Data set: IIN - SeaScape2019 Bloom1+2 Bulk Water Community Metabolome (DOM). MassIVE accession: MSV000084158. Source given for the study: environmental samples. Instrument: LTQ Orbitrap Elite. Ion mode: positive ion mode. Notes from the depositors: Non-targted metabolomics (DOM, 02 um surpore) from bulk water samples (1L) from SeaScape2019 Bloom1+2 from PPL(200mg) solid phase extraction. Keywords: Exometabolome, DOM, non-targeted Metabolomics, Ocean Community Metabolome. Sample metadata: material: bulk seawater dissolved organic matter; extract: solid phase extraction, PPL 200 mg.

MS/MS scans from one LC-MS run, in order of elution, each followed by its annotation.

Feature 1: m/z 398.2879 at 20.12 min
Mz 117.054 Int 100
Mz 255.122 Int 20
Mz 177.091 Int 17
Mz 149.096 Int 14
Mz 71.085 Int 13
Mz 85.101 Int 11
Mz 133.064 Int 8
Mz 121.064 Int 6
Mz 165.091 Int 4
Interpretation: The ion is C22H40NO5+. Class: Phenol ethers. Estimated probability 1.00.
Annotated peaks: 255.122 C13H19O5+; 177.091 C11H13O2+; 165.091 C10H13O2+; 149.096 C10H13O+; 133.064 C9H9O+; 121.064 C8H9O+; 117.054 C5H9O3+; 85.101 C6H13+; 71.085 C5H11+

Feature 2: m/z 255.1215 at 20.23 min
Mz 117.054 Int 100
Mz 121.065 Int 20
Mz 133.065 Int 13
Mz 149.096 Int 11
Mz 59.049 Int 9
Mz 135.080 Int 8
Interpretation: The ion is C13H19O5+. Estimated probability 0.98.
Annotated peaks: 149.096 C10H13O+; 135.080 C9H11O+; 133.065 C9H9O+; 121.065 C8H9O+; 117.054 C5H9O3+; 59.049 C3H7O+

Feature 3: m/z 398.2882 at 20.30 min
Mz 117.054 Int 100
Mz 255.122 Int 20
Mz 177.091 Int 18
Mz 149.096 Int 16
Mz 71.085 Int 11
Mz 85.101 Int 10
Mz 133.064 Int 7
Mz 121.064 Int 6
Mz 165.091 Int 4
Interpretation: The ion is C22H40NO5+. Class: Phenol ethers. Estimated probability 1.00.
Annotated peaks: 255.122 C13H19O5+; 177.091 C11H13O2+; 165.091 C10H13O2+; 149.096 C10H13O+; 133.064 C9H9O+; 121.064 C8H9O+; 117.054 C5H9O3+; 85.101 C6H13+; 71.085 C5H11+

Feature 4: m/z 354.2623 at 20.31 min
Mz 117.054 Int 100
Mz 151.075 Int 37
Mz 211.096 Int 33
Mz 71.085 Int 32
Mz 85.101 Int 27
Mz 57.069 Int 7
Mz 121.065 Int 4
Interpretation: Ion C20H36NO4+, likely [M+NH4]+ of C20H32O4; structure open. Estimated probability 0.97.
Annotated peaks: 211.096 C11H15O4+; 151.075 C9H11O2+; 121.065 C8H9O+; 117.054 C5H9O3+; 85.101 C6H13+; 71.085 C5H11+; 57.069 C4H9+

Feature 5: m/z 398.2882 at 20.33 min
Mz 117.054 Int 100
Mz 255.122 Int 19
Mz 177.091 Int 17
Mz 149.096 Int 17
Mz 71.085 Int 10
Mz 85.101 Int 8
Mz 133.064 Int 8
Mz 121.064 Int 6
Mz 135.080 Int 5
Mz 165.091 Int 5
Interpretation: The ion is C22H40NO5+. Class: Phenol ethers. Estimated probability 1.00.
Annotated peaks: 255.122 C13H19O5+; 177.091 C11H13O2+; 165.091 C10H13O2+; 149.096 C10H13O+; 135.080 C9H11O+; 133.064 C9H9O+; 121.064 C8H9O+; 117.054 C5H9O3+; 85.101 C6H13+; 71.085 C5H11+

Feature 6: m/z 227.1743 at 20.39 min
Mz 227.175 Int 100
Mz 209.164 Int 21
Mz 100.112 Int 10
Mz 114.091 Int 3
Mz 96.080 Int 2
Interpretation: Ion C12H23N2O2+, likely [M+H]+ of C12H22N2O2; structure open. Estimated probability 0.93.
Ranked candidates for C12H22N2O2 [M+H]+: 1,8-diazacyclotetradeca-7,14-diene-7,14-diol, OC1=NCCCCCC(O)=NCCCCC1: 41%; 1,8-diazacyclotetradecane-2,7-dione, O=C1CCCCC(=O)NCCCCCCN1: 11%; 6-(3,4,5,6-tetrahydro-2H-azepin-7-ylamino)hexanoic acid, O=C(O)CCCCCNC1=NCCCCC1: 6%; not listed: 42%
Annotated peaks: 227.175 precursor; 209.164 C12H21N2O+; 114.091 C6H12NO+; 100.112 C6H14N+; 96.080 C6H10N+

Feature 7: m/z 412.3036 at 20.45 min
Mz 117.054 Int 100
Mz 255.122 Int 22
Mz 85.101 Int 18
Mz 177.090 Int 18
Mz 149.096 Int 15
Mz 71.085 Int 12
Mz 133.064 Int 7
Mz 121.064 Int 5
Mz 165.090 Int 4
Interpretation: The ion is C23H42NO5+. Estimated probability 0.99.
Annotated peaks: 255.122 C13H19O5+; 177.090 C11H13O2+; 165.090 C10H13O2+; 149.096 C10H13O+; 133.064 C9H9O+; 121.064 C8H9O+; 117.054 C5H9O3+; 85.101 C6H13+; 71.085 C5H11+

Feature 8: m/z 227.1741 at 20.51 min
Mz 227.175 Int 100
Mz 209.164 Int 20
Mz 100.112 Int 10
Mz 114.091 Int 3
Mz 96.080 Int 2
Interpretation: The ion is C12H23N2O2+. Estimated probability 0.99.
Annotated peaks: 227.175 precursor; 209.164 C12H21N2O+; 114.091 C6H12NO+; 100.112 C6H14N+; 96.080 C6H10N+

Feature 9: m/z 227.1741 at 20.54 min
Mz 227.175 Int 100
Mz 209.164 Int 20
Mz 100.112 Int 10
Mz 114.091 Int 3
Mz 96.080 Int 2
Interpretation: Ion C12H23N2O2+, likely [M+H]+ of C12H22N2O2; structure open. Estimated probability 0.93.
Ranked candidates for C12H22N2O2 [M+H]+: 1,8-diazacyclotetradeca-7,14-diene-7,14-diol, OC1=NCCCCCC(O)=NCCCCC1: 40%; 1,8-diazacyclotetradecane-2,7-dione, O=C1CCCCC(=O)NCCCCCCN1: 11%; 6-(3,4,5,6-tetrahydro-2H-azepin-7-ylamino)hexanoic acid, O=C(O)CCCCCNC1=NCCCCC1: 6%; not listed: 43%
Annotated peaks: 227.175 precursor; 209.164 C12H21N2O+; 114.091 C6H12NO+; 100.112 C6H14N+; 96.080 C6H10N+

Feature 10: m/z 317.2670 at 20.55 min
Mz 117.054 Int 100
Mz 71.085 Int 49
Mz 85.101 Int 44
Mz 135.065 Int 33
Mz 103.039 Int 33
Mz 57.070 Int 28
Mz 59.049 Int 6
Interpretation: Ion C18H37O4+, likely [M+H]+ of C18H36O4; structure open. Estimated probability 0.98.
Annotated peaks: 135.065 C5H11O4+; 117.054 C5H9O3+; 103.039 C4H7O3+; 85.101 C6H13+; 71.085 C5H11+; 59.049 C3H7O+; 57.070 C4H9+

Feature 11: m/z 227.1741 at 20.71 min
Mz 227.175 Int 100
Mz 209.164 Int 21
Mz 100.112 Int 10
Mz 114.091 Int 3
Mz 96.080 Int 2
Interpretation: Ion C12H23N2O2+, likely [M+H]+ of C12H22N2O2; structure open. Estimated probability 0.93.
Ranked candidates for C12H22N2O2 [M+H]+: 1,8-diazacyclotetradeca-7,14-diene-7,14-diol, OC1=NCCCCCC(O)=NCCCCC1: 41%; 1,8-diazacyclotetradecane-2,7-dione, O=C1CCCCC(=O)NCCCCCCN1: 11%; 6-(3,4,5,6-tetrahydro-2H-azepin-7-ylamino)hexanoic acid, O=C(O)CCCCCNC1=NCCCCC1: 6%; not listed: 42%
Annotated peaks: 227.175 precursor; 209.164 C12H21N2O+; 114.091 C6H12NO+; 100.112 C6H14N+; 96.080 C6H10N+

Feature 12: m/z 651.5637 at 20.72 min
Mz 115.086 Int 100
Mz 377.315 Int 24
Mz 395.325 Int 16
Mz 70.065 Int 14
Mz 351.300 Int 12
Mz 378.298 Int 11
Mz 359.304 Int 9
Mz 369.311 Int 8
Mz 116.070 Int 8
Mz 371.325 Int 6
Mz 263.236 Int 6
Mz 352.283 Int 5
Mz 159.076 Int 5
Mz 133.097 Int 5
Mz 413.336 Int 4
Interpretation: Ion C39H75N2O5+, likely [M+H]+ of C39H74N2O5; structure open. Class: Carboxylic acids and derivatives. Estimated probability 0.91.
Ranked candidates for C39H74N2O5 [M+H]+: CCCCCCC=CCCCCCCCC(CC(=O)NC(CCCN)C(=O)O)OC(=O)CCCCCCCCCCCCCCC (in silico): 13%; CCCCCCCCC=CC(CCCCCCC(=O)NC(CCCN)C(=O)O)OC(=O)CCCCCCCCCCCCCCC: 6%; not listed: 81%
Annotated peaks: 413.336 C23H45N2O4+; 395.325 C23H43N2O3+; 378.298 C23H40NO3+; 377.315 C23H41N2O2+; 371.325 C21H43N2O3+; 369.311 C21H41N2O3+; 352.283 C21H38NO3+; 351.300 C21H39N2O2+; 263.236 C18H31O+; 159.076 C6H11N2O3+; 133.097 C5H13N2O2+; 116.070 C5H10NO2+; 115.086 C5H11N2O+; 70.065 C4H8N+

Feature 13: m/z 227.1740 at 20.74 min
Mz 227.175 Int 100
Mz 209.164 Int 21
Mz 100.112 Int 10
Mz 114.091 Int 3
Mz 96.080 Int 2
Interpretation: The ion is C12H23N2O2+. Estimated probability 0.99.
Annotated peaks: 227.175 precursor; 209.164 C12H21N2O+; 114.091 C6H12NO+; 100.112 C6H14N+; 96.080 C6H10N+

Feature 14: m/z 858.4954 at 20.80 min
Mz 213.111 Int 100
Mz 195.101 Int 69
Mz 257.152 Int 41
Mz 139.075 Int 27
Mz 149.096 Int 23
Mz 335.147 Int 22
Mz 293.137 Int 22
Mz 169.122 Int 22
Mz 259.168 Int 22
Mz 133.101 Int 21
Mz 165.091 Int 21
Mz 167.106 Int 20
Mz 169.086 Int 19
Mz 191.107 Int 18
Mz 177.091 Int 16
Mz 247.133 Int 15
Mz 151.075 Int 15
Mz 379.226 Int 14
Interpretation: The ion is C47H72NO13+. Estimated probability 0.97.
Annotated peaks: 379.226 C25H31O3+; 335.147 C18H23O6+; 293.137 C16H21O5+; 259.168 C17H23O2+; 257.152 C17H21O2+; 213.111 C11H17O4+; 195.101 C11H15O3+; 177.091 C11H13O2+; 169.122 C10H17O2+; 169.086 C9H13O3+; 167.106 C10H15O2+; 165.091 C10H13O2+; 151.075 C9H11O2+; 149.096 C10H13O+; 139.075 C8H11O2+; 133.101 C10H13+

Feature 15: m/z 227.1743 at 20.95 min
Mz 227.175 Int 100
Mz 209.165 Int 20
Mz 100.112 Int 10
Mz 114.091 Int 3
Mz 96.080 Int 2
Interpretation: Ion C12H23N2O2+, likely [M+H]+ of C12H22N2O2; structure open. Estimated probability 0.93.
Ranked candidates for C12H22N2O2 [M+H]+: 1,8-diazacyclotetradeca-7,14-diene-7,14-diol, OC1=NCCCCCC(O)=NCCCCC1: 41%; 1,8-diazacyclotetradecane-2,7-dione, O=C1CCCCC(=O)NCCCCCCN1: 11%; 6-(3,4,5,6-tetrahydro-2H-azepin-7-ylamino)hexanoic acid, O=C(O)CCCCCNC1=NCCCCC1: 6%; not listed: 42%
Annotated peaks: 227.175 precursor; 209.165 C12H21N2O+; 114.091 C6H12NO+; 100.112 C6H14N+; 96.080 C6H10N+

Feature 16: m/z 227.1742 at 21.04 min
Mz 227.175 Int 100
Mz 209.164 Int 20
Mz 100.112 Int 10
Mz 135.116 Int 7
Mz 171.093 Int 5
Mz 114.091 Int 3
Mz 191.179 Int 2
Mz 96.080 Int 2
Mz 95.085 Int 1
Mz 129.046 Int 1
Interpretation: The ion is C12H23N2O2+. Estimated probability 0.97.
Annotated peaks: 227.175 precursor; 209.164 C12H21N2O+; 135.116 C10H15+; 114.091 C6H12NO+; 100.112 C6H14N+; 96.080 C6H10N+; 95.085 C7H11+

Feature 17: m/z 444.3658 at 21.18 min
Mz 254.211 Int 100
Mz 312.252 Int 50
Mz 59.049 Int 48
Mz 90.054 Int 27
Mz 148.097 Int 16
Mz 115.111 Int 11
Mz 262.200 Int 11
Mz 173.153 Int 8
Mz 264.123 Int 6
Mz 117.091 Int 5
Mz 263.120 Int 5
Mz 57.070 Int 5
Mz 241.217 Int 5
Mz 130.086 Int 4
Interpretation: Ion C25H50NO5+, likely [M+H]+ of C25H49NO5; structure open. Class: Carboxylic acids and derivatives. Estimated probability 0.91.
Annotated peaks: 312.252 C18H34NO3+; 262.200 C13H28NO4+; 254.211 C15H28NO2+; 173.153 C10H21O2+; 148.097 C6H14NO3+; 130.086 C6H12NO2+; 117.091 C6H13O2+; 115.111 C7H15O+; 90.054 C3H8NO2+; 59.049 C3H7O+; 57.070 C4H9+

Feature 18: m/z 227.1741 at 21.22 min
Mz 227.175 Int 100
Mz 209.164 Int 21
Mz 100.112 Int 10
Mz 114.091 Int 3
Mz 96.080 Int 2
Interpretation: The ion is C12H23N2O2+. Estimated probability 0.99.
Annotated peaks: 227.175 precursor; 209.164 C12H21N2O+; 114.091 C6H12NO+; 100.112 C6H14N+; 96.080 C6H10N+

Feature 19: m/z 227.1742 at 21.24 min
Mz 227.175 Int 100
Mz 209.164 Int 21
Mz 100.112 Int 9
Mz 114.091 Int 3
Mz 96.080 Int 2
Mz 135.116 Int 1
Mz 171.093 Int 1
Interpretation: Ion C12H23N2O2+, likely [M+H]+ of C12H22N2O2; structure open. Estimated probability 0.93.
Ranked candidates for C12H22N2O2 [M+H]+: 1,8-diazacyclotetradeca-7,14-diene-7,14-diol, OC1=NCCCCCC(O)=NCCCCC1: 40%; 1,8-diazacyclotetradecane-2,7-dione, O=C1CCCCC(=O)NCCCCCCN1: 11%; 6-(3,4,5,6-tetrahydro-2H-azepin-7-ylamino)hexanoic acid, O=C(O)CCCCCNC1=NCCCCC1: 6%; not listed: 43%
Annotated peaks: 227.175 precursor; 209.164 C12H21N2O+; 135.116 C10H15+; 114.091 C6H12NO+; 100.112 C6H14N+; 96.080 C6H10N+

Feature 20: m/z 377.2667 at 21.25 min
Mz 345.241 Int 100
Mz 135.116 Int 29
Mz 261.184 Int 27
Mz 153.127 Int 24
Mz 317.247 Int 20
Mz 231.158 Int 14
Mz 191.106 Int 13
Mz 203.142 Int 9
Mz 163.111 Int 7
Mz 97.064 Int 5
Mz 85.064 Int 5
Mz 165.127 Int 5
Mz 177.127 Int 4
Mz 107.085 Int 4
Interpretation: The ion is C23H37O4+. Estimated probability 0.99.
Annotated peaks: 345.241 C22H33O3+; 317.247 C21H33O2+; 261.184 C17H25O2+; 231.158 C12H23O4+; 203.142 C14H19O+; 191.106 C12H15O2+; 177.127 C12H17O+; 165.127 C11H17O+; 163.111 C11H15O+; 153.127 C10H17O+; 135.116 C10H15+; 107.085 C8H11+; 97.064 C6H9O+; 85.064 C5H9O+
